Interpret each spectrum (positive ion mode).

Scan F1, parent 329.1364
{91.052 [7], 92.056 [3], 103.038 [4], 105.032 [24] C7H5O+, 106.034 [5], 107.085 [5] C8H11+, 119.048 [23] C8H7O+, 120.052 [6], 147.117 [3], 149.058 [100] C9H9O2+ (loss of C10H12O3), 151.069 [5], 153.113 [3], 163.074 [30] C10H11O2+ (loss of C9H10O3), 164.078 [11], 168.119 [4], 207.074 [3], 230.195 [4], 245.151 [3], 251.205 [4], 260.163 [3], 267.217 [3], 275.198 [4], 276.206 [4], 282.159 [3], 284.116 [4], 286.278 [4], 291.191 [3], 295.224 [6]}
Which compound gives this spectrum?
C19H21O5+; most likely C19H20O5 as [M+H]+. No structure assigned. tR 5.7 min.

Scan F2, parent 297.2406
{95.086 [15] C7H11+, 109.100 [24] C8H13+ (loss of C10H20O3), 123.116 [24] C9H15+ (loss of C9H18O3), 125.095 [5] C8H13O+ (loss of C10H20O2), 127.109 [16] C8H15O+ (loss of C10H18O2), 135.112 [9], 137.133 [11] C10H17+ (loss of C8H16O3), 151.110 [6] C10H15O+ (loss of C8H18O2), 151.145 [6], 153.125 [17] C10H17O+ (loss of C8H16O2), 155.104 [5], 155.143 [20] C10H19O+ (loss of C8H14O2), 165.126 [5] C11H17O+ (loss of C7H16O2), 169.121 [78] C10H17O2+ (loss of C8H16O), 170.126 [10], 173.130 [11], 187.146 [9], 191.141 [6], 209.155 [11], 223.172 [7], 233.224 [7] C17H29+ (loss of CH2O2 + H2O), 243.209 [6] C18H27+ (loss of 3 H2O), 251.235 [17] C17H31O+ (loss of CH2O2), 252.239 [6], 261.219 [9] C18H29O+ (loss of 2 H2O), 277.216 [13], 279.230 [100] C18H31O2+ (loss of H2O), 280.235 [19]}
What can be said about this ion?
Composition C18H33O3+; not identified further. tR 6.3 min.

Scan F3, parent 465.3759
{113.130 [3], 117.088 [3], 121.098 [3], 125.133 [3], 127.146 [8] C9H19+, 133.086 [84], 134.088 [7], 141.161 [3], 149.113 [3], 151.099 [5], 177.111 [32], 178.113 [3], 183.208 [11] C13H27+, 195.122 [13] C8H19O5+, 199.132 [4] C11H19O3+, 221.139 [8], 227.237 [4] C15H31O+, 239.148 [17] C10H23O6+, 265.164 [6] C12H25O6+, 271.263 [7] C17H35O2+ (loss of C8H18O5), 283.174 [100] C12H27O7+ (loss of C13H26), 284.176 [12], 285.180 [3], 315.284 [3], 316.290 [5], 377.321 [3], 421.351 [4], 465.376 [38] C25H53O7+ (precursor)}
Annotation?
C25H53O7+; most likely C25H52O7 as [M+H]+. No structure assigned. Class: Organooxygen compounds. tR 6.8 min.
Possible structures for C25H52O7 [M+H]+ (probability): 0.21 CCCCCCCCCCCCCOCCOCCOCCOCCOCCOCCO; 0.12 CC(C)CCCCCCCCCCOCCOCCOCCOCCOCCOCCO; 0.67 not listed

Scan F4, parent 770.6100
{91.055 [6] C7H7+, 96.079 [6] C6H10N+, 109.102 [6] C8H13+, 245.224 [5] C18H29+, 250.251 [13] C17H32N+, 262.251 [100] C18H32N+, 263.254 [23], 280.261 [14] C18H34NO+, 281.264 [8], 365.135 [15], 479.345 [5], 485.289 [7], 560.538 [6] C37H70NO2+, 572.542 [21] C38H70NO2+ (loss of C6H14O7), 573.535 [10] C42H69+ (loss of C2H15NO9), 574.561 [6], 575.556 [6] C42H71+ (loss of C2H13NO9), 590.549 [94] C38H72NO3+ (loss of C6H12O6), 591.553 [27], 592.548 [13] C41H70NO+ (loss of C3H14O8), 593.557 [7], 608.554 [13] C38H74NO4+ (loss of C6H10O5), 752.601 [92] C44H82NO8+ (loss of H2O), 753.608 [80], 754.607 [19], 768.090 [9], 768.596 [8], 770.612 [13] C44H84NO9+ (precursor)}
Annotation?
C44H84NO9+; most likely C44H83NO9 as [M+H]+. No structure assigned. Class: Sphingolipids. tR 9.8 min.

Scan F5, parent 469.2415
{91.059 [10], 113.065 [9], 122.078 [9], 147.080 [12] C10H11O+, 155.085 [8] C12H11+, 155.103 [15] C7H16NaO2+, 163.107 [13] C9H16NaO+, 171.101 [11] C9H15O3+, 175.131 [8] C9H19O3+, 185.116 [8] C10H17O3+, 201.125 [9], 215.080 [8], 225.147 [9], 235.127 [8] C12H20NaO3+, 239.131 [8], 243.126 [14], 247.163 [8] C14H24NaO2+, 249.061 [9] C9H13O8+, 257.049 [10], 259.161 [9], 261.109 [12] C13H18NaO4+, 268.157 [8], 309.200 [8] C16H30NaO4+ (loss of C6H8O5), 410.167 [9], 436.243 [8], 453.272 [9], 467.260 [9], 469.240 [100] C22H38NaO9+ (precursor)}
Identity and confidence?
Composition C22H38NaO9+; not identified further. This ion alone may not settle the call. tR 4.5 min.

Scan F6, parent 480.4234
{93.068 [2], 133.085 [15], 135.086 [2], 151.094 [7] C6H15O4+, 155.181 [3], 177.088 [3], 177.112 [13], 181.153 [2], 195.123 [5] C8H19O5+, 209.114 [3], 225.257 [3], 237.154 [2], 239.147 [33] C10H23O6+, 240.151 [4], 269.282 [5], 313.310 [7], 314.309 [2], 357.333 [6], 404.104 [2], 419.370 [3], 420.373 [3], 433.362 [2], 435.357 [2], 463.399 [100] C26H55O6+ (loss of NH3), 463.803 [2], 464.403 [40], 465.402 [8], 480.427 [7] C26H58NO6+ (precursor)}
Which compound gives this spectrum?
C26H58NO6+; most likely C26H54O6 as [M+NH4]+. No structure assigned. Class: Organooxygen compounds. tR 8.0 min.
Possible structures for C26H54O6 [M+NH4]+ (probability): 0.46 2-[2-[2-[2-(2-hexadecoxyethoxy)ethoxy]ethoxy]ethoxy]ethanol, CCCCCCCCCCCCCCCCOCCOCCOCCOCCOCCO; 0.54 not listed

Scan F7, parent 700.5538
{105.032 [1] C7H5O+, 133.085 [5] C6H13O3+, 135.117 [1] C10H15+, 161.117 [1] C8H17O3+, 177.112 [4] C8H17O4+, 213.114 [1], 221.135 [2] C10H21O5+, 222.142 [1], 265.162 [3] C12H25O6+, 269.279 [1] C18H37O+, 309.189 [2] C14H29O7+, 313.306 [4] C20H41O2+, 343.149 [2], 353.217 [1], 357.331 [2] C22H45O3+, 358.335 [1], 415.253 [2] C18H39O10+, 445.389 [1], 459.276 [2] C20H43O11+, 460.282 [1], 463.412 [1], 645.427 [1], 649.456 [1], 650.470 [1], 683.529 [16] C36H75O11+ (loss of NH3), 684.535 [11], 685.541 [3], 700.556 [100] C36H78NO11+ (precursor)}
What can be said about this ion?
C36H78NO11+; most likely C36H74O11 as [M+NH4]+. No structure assigned. Class: Organooxygen compounds. tR 7.9 min.
Possible structures for C36H74O11 [M+NH4]+ (probability): 0.48 CCCCCCCCCCCCCCCCOCCOCCOCCOCCOCCOCCOCCOCCOCCOCCO; 0.52 not listed

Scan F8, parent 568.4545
{97.063 [8] C6H9O+, 109.096 [5], 127.077 [5], 132.095 [6], 133.100 [7] C10H13+, 137.100 [5], 149.092 [8], 150.100 [5], 151.109 [7] C10H15O+, 157.101 [6] C12H13+, 167.106 [10] C10H15O2+, 183.103 [12], 195.100 [29] C11H15O3+, 196.139 [8], 209.115 [7] C12H17O3+, 213.109 [10] C11H17O4+, 259.166 [15] C17H23O2+, 275.162 [9] C17H23O3+, 277.182 [28], 278.179 [6], 280.199 [8], 293.173 [11] C17H25O4+, 295.190 [100] C17H27O4+, 296.194 [28], 297.193 [5], 312.224 [6], 550.423 [7], 565.397 [6]}
What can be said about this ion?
Composition C33H62NO6+; not identified further. tR 8.9 min.

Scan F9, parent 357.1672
{91.055 [4] C7H7+, 105.033 [34] C7H5O+, 109.063 [3], 119.050 [11] C8H7O+, 120.055 [3], 140.077 [3], 145.119 [3], 147.112 [3], 154.020 [3], 163.074 [100] C10H11O2+ (loss of C11H14O3), 164.084 [4], 169.051 [3], 169.084 [3], 177.090 [27] C11H13O2+ (loss of C10H12O3), 178.091 [5], 179.101 [3], 181.156 [3], 210.117 [3], 227.129 [3], 258.978 [3], 263.239 [3], 279.236 [9], 297.244 [3], 298.241 [3], 317.209 [3], 321.247 [3], 323.266 [3], 355.284 [9]}
What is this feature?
C21H25O5+; most likely C21H24O5 as [M+H]+. No structure assigned. Class: Benzene and substituted derivatives. tR 6.4 min.

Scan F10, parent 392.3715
{111.112 [2], 114.135 [2], 127.147 [3], 133.084 [35], 137.130 [6] C10H17+, 139.144 [3], 140.157 [2], 141.161 [3], 151.096 [100] C6H15O4+, 152.100 [6], 153.069 [2], 153.098 [3], 155.179 [4], 157.103 [2], 169.189 [5], 201.167 [3], 225.257 [4], 226.272 [2], 263.079 [2], 269.279 [6], 270.290 [2], 313.310 [5] C20H41O2+ (loss of C2H9NO2), 315.313 [4], 375.345 [76] C22H47O4+ (loss of NH3), 376.349 [25], 376.412 [2], 377.316 [4], 377.346 [4]}
Best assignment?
C22H50NO4+; most likely C22H46O4 as [M+NH4]+. No structure assigned. tR 8.1 min.
Possible structures for C22H46O4 [M+NH4]+ (probability): 0.29 2-[2-(2-hexadecoxyethoxy)ethoxy]ethanol, CCCCCCCCCCCCCCCCOCCOCCOCCO; 0.12 2-[2-[2-(2-hexyldecoxy)ethoxy]ethoxy]ethanol, CCCCCCCCC(CCCCCC)COCCOCCOCCO; 0.59 not listed

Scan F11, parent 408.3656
{97.104 [3], 103.077 [2], 106.073 [2], 113.135 [3], 127.013 [3], 133.084 [13], 137.137 [3], 139.148 [4], 151.099 [3], 177.109 [6], 178.113 [2], 179.181 [2], 195.122 [22] C8H19O5+, 196.124 [4], 197.227 [2], 209.142 [2], 217.193 [3], 241.252 [5], 285.273 [6], 307.242 [2], 325.181 [2], 330.307 [3], 347.307 [3], 365.144 [4], 377.215 [3], 391.341 [100] C22H47O5+ (loss of NH3), 392.344 [19], 393.346 [2]}
Best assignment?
C22H50NO5+; most likely C22H46O5 as [M+NH4]+. No structure assigned. tR 7.4 min.
Possible structures for C22H46O5 [M+NH4]+ (probability): 0.45 2-[2-[2-(2-tetradecoxyethoxy)ethoxy]ethoxy]ethanol, CCCCCCCCCCCCCCOCCOCCOCCOCCO; 0.03 CCCCCCCCCCC(C)CCOCCOCCOCCOCCO (in silico); 0.52 not listed

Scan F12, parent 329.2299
{91.054 [11] C7H7+, 105.033 [33] C7H5O+, 105.066 [14], 109.098 [8], 110.102 [10], 125.096 [8] C8H13O+, 139.111 [24] C9H15O+ (loss of C9H18O4), 149.059 [70] C9H9O2+ (loss of C9H24O3), 151.109 [12], 155.106 [18] C9H15O2+ (loss of C9H18O3), 157.121 [37] C9H17O2+ (loss of C9H16O3), 158.124 [13], 173.114 [12], 177.126 [13] C12H17O+ (loss of C6H16O4), 189.114 [11], 193.122 [15], 195.138 [13] C12H19O2+ (loss of C6H14O3), 211.131 [11] C12H19O3+ (loss of C6H14O2), 223.137 [13], 247.203 [10] C17H27O+ (loss of CH6O4), 257.194 [8], 273.187 [8], 275.199 [25] C18H27O2+ (loss of 3 H2O), 277.209 [11], 293.210 [100] C18H29O3+ (loss of 2 H2O), 294.214 [19], 295.225 [10], 311.220 [43] C18H31O4+ (loss of H2O)}
Annotation?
Composition C18H33O5+; not identified further. tR 4.4 min.

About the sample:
Organism or sample type: Homo sapiens
MS platform: maXis
Preparation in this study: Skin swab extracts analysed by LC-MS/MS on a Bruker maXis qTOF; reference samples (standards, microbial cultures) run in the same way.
This injection: material: skin swab
Study: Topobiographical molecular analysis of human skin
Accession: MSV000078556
